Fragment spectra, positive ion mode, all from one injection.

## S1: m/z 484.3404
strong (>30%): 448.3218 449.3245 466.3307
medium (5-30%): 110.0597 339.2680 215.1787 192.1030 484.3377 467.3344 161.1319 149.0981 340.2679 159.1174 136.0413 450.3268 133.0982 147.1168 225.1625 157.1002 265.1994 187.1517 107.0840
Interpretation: Ion C30H46NO4+, likely [M+H]+ of C30H45NO4; structure open. Likely class: Steroids and steroid derivatives. Retention time: 6.7 min.
Chance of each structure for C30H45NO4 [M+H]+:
  CC(CCC(=O)Nc1ccccc1O)C1CCC2C3CCC4CC(O)CCC4(C)C3CC(O)C12C (in silico): 10%
  none of these: 90%
Peaks:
  110.0597: C6H8NO+
  147.1168: C11H15+
  157.1002: C12H13+
  159.1174: C12H15+
  161.1319: C12H17+
  215.1787: C16H23+
  225.1625: C17H21+
  339.2680: C24H35O+
  448.3218: C30H42NO2+
  466.3307: C30H44NO3+
  484.3377: C30H46NO4+ precursor

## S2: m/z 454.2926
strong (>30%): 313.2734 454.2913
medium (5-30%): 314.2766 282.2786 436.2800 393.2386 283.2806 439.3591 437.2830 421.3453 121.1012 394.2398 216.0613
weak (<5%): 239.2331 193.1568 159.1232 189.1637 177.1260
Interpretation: [M+H]+ of LPE 16:0, C21H44NO7P (rule-based lipid annotation). Retention time: 6.8 min.
Peaks:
  121.1012: C9H13+
  189.1637: C14H21+
  282.2786: C18H36NO+
  313.2734: C19H37O3+
  393.2386: C19H38O6P+
  436.2800: C21H43NO6P+

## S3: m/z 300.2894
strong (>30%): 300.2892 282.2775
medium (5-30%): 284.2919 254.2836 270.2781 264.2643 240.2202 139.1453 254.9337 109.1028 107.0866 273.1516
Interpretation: Ion C18H38NO2+, likely [M+H]+ of C18H37NO2; structure open. Retention time: 6.8 min.
Peaks:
  254.2836: C17H36N+
  270.2781: C17H36NO+
  282.2775: C18H36NO+
  300.2892: C18H38NO2+ precursor

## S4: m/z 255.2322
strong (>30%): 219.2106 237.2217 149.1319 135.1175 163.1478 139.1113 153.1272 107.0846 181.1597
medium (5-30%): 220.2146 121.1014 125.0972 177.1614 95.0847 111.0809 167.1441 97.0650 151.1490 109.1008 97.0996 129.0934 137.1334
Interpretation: Composition C16H31O2+; not identified further. Retention time: 6.9 min.
Peaks:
  95.0847: C7H11+
  97.0650: C6H9O+
  107.0846: C8H11+
  109.1008: C8H13+
  111.0809: C7H11O+
  121.1014: C9H13+
  135.1175: C10H15+
  139.1113: C9H15O+
  151.1490: C11H19+
  153.1272: C10H17O+
  219.2106: C16H27+
  237.2217: C16H29O+

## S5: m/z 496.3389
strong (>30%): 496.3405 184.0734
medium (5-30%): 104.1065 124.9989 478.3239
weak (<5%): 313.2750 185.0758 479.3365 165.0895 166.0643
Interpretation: Lipid: LPC 16:0 (C24H50NO7P, [M+H]+). Retention time: 6.9 min.
Peaks:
  104.1065: C5H14NO+
  124.9989: C2H6O4P+
  166.0643: C12H8N+
  184.0734: C5H15NO4P+
  313.2750: C19H37O3+
  496.3405: C24H51NO7P+ precursor

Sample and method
Species: Homo sapiens
Mass spectrometer: maXis
Study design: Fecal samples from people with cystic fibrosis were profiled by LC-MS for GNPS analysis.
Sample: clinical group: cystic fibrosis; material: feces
Dataset: CF Fecal study
Keywords: cystic fibrosis, fecal
MassIVE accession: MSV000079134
